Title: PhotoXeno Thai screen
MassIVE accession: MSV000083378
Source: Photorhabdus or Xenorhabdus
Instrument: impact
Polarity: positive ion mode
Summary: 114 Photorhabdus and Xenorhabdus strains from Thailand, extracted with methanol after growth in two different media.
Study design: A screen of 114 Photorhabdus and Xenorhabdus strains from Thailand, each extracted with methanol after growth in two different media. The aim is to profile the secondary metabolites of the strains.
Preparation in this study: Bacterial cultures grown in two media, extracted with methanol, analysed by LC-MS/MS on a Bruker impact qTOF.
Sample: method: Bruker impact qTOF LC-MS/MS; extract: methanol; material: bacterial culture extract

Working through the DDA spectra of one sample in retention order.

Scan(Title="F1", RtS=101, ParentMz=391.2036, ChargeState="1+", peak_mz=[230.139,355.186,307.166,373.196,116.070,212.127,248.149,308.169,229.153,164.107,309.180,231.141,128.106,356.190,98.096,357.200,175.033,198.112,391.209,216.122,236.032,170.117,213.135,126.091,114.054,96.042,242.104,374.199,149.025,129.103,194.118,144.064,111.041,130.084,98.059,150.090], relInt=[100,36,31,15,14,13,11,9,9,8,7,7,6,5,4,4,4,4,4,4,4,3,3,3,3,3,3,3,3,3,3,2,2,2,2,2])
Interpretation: Fragments: 373.196 C17H29N2O7+, 355.186 C17H27N2O6+, 307.166 C16H23N2O4+, 230.139 C11H20NO4+, 212.127 C11H18NO3+, 116.070 C5H10NO2+. C17H31N2O8+; most likely C17H30N2O8 as [M+H]+. No structure assigned. Confidence 0.93.
Candidates for C17H30N2O8 [M+H]+, with the chance of each: CC(C)CC(NCC(=O)C(O)C(O)C(O)CO)C(=O)N1CCCC1C(=O)O (in silico) 0.17 | CCC(C)C(NCC(=O)C(O)C(O)C(O)CO)C(=O)N1CCCC1C(=O)O (in silico) 0.03 | none of these 0.80

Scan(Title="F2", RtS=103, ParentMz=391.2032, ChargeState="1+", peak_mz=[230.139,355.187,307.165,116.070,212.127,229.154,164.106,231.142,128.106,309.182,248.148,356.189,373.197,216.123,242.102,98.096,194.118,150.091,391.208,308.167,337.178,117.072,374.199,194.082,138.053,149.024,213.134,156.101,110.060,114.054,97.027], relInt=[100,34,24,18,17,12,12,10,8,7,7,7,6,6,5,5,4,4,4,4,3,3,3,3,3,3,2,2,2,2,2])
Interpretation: Fragment formulas: 355.187 C17H27N2O6+, 307.165 C16H23N2O4+, 230.139 C11H20NO4+, 229.154 C11H21N2O3+, 212.127 C11H18NO3+, 116.070 C5H10NO2+. C17H31N2O8+; most likely C17H30N2O8 as [M+H]+. No structure assigned. Confidence 0.93.
Candidates for C17H30N2O8 [M+H]+, with the chance of each: CC(C)CC(NCC(=O)C(O)C(O)C(O)CO)C(=O)N1CCCC1C(=O)O (in silico) 0.17 | CCC(C)C(NCC(=O)C(O)C(O)C(O)CO)C(=O)N1CCCC1C(=O)O (in silico) 0.03 | none of these 0.80

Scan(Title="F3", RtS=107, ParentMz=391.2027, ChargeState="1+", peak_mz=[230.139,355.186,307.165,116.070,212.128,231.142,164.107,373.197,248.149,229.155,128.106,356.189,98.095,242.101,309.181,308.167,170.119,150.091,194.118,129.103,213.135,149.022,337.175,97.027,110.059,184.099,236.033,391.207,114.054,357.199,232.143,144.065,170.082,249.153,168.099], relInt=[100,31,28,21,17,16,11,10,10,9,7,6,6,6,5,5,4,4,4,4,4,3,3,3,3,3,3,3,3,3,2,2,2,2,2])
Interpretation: C17H31N2O8+; most likely C17H30N2O8 as [M+H]+. No structure assigned. Class: Carboxylic acids and derivatives. Confidence 0.93.
Candidates for C17H30N2O8 [M+H]+, with the chance of each: CC(C)CC(NCC(=O)C(O)C(O)C(O)CO)C(=O)N1CCCC1C(=O)O (in silico) 0.17 | CCC(C)C(NCC(=O)C(O)C(O)C(O)CO)C(=O)N1CCCC1C(=O)O (in silico) 0.03 | none of these 0.80

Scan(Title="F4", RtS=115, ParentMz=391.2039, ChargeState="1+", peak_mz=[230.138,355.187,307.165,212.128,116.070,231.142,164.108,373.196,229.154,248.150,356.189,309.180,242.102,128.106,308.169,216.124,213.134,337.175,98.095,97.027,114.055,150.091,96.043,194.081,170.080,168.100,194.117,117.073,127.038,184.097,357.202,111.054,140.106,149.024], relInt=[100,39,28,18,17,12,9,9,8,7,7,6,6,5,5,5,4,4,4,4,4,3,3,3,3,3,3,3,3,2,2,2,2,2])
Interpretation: C17H31N2O8+; most likely C17H30N2O8 as [M+H]+. No structure assigned. Confidence 0.93.
Candidates for C17H30N2O8 [M+H]+, with the chance of each: CC(C)CC(NCC(=O)C(O)C(O)C(O)CO)C(=O)N1CCCC1C(=O)O (in silico) 0.17 | CCC(C)C(NCC(=O)C(O)C(O)C(O)CO)C(=O)N1CCCC1C(=O)O (in silico) 0.03 | none of these 0.80

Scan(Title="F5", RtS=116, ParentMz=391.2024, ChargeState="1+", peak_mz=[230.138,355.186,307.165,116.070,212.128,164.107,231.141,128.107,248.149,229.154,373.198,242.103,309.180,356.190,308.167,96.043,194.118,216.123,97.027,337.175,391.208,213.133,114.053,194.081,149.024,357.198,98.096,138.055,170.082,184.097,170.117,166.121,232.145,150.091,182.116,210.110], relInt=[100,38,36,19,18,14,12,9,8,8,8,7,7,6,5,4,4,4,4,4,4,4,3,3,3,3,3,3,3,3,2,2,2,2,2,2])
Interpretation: Fragment formulas: 355.186 C17H27N2O6+, 307.165 C16H23N2O4+, 230.138 C11H20NO4+, 212.128 C11H18NO3+, 164.107 C10H14NO+, 116.070 C5H10NO2+. C17H31N2O8+; most likely C17H30N2O8 as [M+H]+. No structure assigned. Class: Carboxylic acids and derivatives. Confidence 0.93.
Candidates for C17H30N2O8 [M+H]+, with the chance of each: CC(C)CC(NCC(=O)C(O)C(O)C(O)CO)C(=O)N1CCCC1C(=O)O (in silico) 0.17 | CCC(C)C(NCC(=O)C(O)C(O)C(O)CO)C(=O)N1CCCC1C(=O)O (in silico) 0.03 | none of these 0.80

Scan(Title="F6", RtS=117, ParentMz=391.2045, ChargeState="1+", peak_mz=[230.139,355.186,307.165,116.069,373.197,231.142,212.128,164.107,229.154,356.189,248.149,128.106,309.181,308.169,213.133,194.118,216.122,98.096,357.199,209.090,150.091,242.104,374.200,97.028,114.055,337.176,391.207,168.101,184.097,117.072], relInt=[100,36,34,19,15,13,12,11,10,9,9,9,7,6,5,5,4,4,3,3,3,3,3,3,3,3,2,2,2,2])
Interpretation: C17H31N2O8+; most likely C17H30N2O8 as [M+H]+. No structure assigned. Class: Carboxylic acids and derivatives. Confidence 0.93.
Candidates for C17H30N2O8 [M+H]+, with the chance of each: CC(C)CC(NCC(=O)C(O)C(O)C(O)CO)C(=O)N1CCCC1C(=O)O (in silico) 0.17 | CCC(C)C(NCC(=O)C(O)C(O)C(O)CO)C(=O)N1CCCC1C(=O)O (in silico) 0.03 | none of these 0.80

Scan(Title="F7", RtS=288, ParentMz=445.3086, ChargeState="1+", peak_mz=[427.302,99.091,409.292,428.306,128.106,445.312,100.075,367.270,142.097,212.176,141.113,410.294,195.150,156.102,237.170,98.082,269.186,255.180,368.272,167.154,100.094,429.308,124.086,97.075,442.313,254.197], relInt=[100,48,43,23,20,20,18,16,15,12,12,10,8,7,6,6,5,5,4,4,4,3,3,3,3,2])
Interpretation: Ion formula C20H41N6O5+; adduct and structure open. This ion alone may not settle the call. Confidence 0.95.

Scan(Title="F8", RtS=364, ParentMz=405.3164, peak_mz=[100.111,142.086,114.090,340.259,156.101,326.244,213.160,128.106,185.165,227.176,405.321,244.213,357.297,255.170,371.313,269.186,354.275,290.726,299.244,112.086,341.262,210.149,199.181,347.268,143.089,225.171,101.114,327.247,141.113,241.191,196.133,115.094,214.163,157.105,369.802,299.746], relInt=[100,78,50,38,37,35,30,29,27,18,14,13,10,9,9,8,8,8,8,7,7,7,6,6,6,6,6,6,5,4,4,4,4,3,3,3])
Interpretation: No annotation.

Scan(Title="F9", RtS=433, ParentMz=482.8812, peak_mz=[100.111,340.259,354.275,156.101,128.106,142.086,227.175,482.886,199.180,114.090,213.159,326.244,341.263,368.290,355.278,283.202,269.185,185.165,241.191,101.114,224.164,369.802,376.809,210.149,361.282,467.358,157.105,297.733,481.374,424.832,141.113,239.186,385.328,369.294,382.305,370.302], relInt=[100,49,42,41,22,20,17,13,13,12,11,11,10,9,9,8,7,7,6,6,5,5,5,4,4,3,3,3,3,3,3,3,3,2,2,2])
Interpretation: Unassigned.

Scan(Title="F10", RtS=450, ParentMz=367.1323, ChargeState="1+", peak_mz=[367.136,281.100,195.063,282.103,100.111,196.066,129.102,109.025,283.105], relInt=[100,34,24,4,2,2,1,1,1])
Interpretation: Ion formula C16H24NaO8+; adduct and structure open. Confidence 0.97.

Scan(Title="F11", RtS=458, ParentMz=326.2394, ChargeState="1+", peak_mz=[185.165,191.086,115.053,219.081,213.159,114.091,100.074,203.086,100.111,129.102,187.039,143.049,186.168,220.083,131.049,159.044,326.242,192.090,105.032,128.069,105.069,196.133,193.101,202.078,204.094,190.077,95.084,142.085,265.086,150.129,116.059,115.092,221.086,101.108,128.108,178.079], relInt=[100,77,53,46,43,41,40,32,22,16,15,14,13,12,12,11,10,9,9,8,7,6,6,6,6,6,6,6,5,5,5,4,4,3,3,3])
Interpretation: Ion formula C17H32N3O3+; adduct and structure open. May be an in-source fragment. Confidence 0.91.

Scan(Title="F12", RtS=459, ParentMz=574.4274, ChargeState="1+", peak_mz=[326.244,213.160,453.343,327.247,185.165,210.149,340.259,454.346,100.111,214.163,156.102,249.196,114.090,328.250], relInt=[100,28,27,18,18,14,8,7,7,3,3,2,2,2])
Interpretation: C32H56N5O4+; most likely C32H55N5O4 as [M+H]+. No structure assigned. Confidence 0.98.
Candidates for C32H55N5O4 [M+H]+, with the chance of each: CNC(C(=O)NC(C(=O)N(C)C(C(=O)N(C)C(CC(C)C)C(=O)NCCc1ccccc1)C(C)C)C(C)C)C(C)C (in silico) 0.11 | Rhabdopeptide 1, CNC(CC(C)C)C(=O)N(C)C(C(=O)NC(C(=O)N(C)C(C(=O)NCCc1ccccc1)C(C)C)C(C)C)C(C)C 0.10 | CCC(C)C(C(=O)NCCc1ccccc1)N(C)C(=O)C(C(C)C)N(C)C(=O)C(NC(=O)C(NC)C(C)C)C(C)C (in silico) 0.04 | CNC(CC(C)C)C(=O)NC(C(=O)N(C)C(C(=O)N(C)C(C(=O)NCCc1ccccc1)C(C)C)C(C)C)C(C)C 0.03 | none of these 0.72

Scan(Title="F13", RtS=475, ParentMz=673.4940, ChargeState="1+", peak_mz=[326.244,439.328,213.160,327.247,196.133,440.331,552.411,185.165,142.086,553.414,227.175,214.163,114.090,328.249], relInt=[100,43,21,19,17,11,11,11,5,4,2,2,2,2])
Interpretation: C37H65N6O5+; most likely C37H64N6O5 as [M+H]+. No structure assigned. Confidence 0.98.
Candidates for C37H64N6O5 [M+H]+, with the chance of each: CNC(C(=O)NC(C(=O)N(C)C(C(=O)N(C)C(C(=O)N(C)C(C(=O)NCCc1ccccc1)C(C)C)C(C)C)C(C)C)C(C)C)C(C)C 0.50 | none of these 0.50

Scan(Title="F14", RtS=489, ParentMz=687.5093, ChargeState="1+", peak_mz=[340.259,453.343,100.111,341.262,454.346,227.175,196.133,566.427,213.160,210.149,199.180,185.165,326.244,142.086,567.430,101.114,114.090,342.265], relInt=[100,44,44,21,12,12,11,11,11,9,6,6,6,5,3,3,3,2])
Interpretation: Assigned ions: 227.175 C12H23N2O2+, 213.160 C11H21N2O2+, 210.149 C12H20NO2+, 199.180 C11H23N2O+, 196.133 C11H18NO2+, 100.111 C6H14N+. C38H67N6O5+; most likely C38H66N6O5 as [M+H]+. No structure assigned. Confidence 0.94.
Candidates for C38H66N6O5 [M+H]+, with the chance of each: CC(C)C(NC(=O)C(C(C)C)N(C)C)C(=O)N(C)C(C(=O)N(C)C(C(=O)N(C)C(C(=O)NCCc1ccccc1)C(C)C)C(C)C)C(C)C (in silico) 0.12 | CNC(CC(C)C)C(=O)NC(C(=O)N(C)C(C(=O)N(C)C(C(=O)N(C)C(C(=O)NCCc1ccccc1)C(C)C)C(C)C)C(C)C)C(C)C 0.10 | none of these 0.78

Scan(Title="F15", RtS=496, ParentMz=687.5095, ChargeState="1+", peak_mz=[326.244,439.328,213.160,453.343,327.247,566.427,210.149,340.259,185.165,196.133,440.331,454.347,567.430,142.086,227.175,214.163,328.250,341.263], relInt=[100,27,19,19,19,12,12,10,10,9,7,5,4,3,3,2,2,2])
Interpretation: C38H67N6O5+; most likely C38H66N6O5 as [M+H]+. No structure assigned. Class: Carboxylic acids and derivatives. Confidence 0.96.
Candidates for C38H66N6O5 [M+H]+, with the chance of each: CNC(C(=O)NC(C(=O)N(C)C(C(=O)N(C)C(C(=O)N(C)C(CC(C)C)C(=O)NCCc1ccccc1)C(C)C)C(C)C)C(C)C)C(C)C (in silico) 0.08 | CNC(CC(C)C)C(=O)N(C)C(C(=O)NC(C(=O)N(C)C(C(=O)N(C)C(C(=O)NCCc1ccccc1)C(C)C)C(C)C)C(C)C)C(C)C 0.05 | CNC(CC(C)C)C(=O)NC(C(=O)N(C)C(C(=O)N(C)C(C(=O)N(C)C(C(=O)NCCc1ccccc1)C(C)C)C(C)C)C(C)C)C(C)C 0.05 | none of these 0.82

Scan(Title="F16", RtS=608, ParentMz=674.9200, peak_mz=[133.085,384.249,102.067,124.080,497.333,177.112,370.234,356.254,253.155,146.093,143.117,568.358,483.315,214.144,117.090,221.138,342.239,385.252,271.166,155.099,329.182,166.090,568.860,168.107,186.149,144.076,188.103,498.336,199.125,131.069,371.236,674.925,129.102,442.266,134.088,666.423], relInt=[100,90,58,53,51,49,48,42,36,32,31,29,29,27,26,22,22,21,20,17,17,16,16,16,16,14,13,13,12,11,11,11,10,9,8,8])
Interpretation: Not annotated.

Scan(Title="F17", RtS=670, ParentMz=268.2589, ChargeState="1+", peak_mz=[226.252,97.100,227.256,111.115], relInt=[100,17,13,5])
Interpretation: Ion formula C17H34NO+; adduct and structure open. Confidence 0.97.
Candidates for C17H33NO [M+H]+, with the chance of each: CCCCC=CCCCCCCCCCNC(C)=O (in silico) 0.17 | none of these 0.83

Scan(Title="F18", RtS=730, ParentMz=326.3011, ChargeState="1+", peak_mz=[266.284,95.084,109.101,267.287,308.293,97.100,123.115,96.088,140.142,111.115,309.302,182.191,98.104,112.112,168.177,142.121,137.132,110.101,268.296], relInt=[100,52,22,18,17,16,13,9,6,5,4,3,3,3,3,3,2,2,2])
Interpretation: Tentative composition C20H40NO2+. Confidence 0.79.
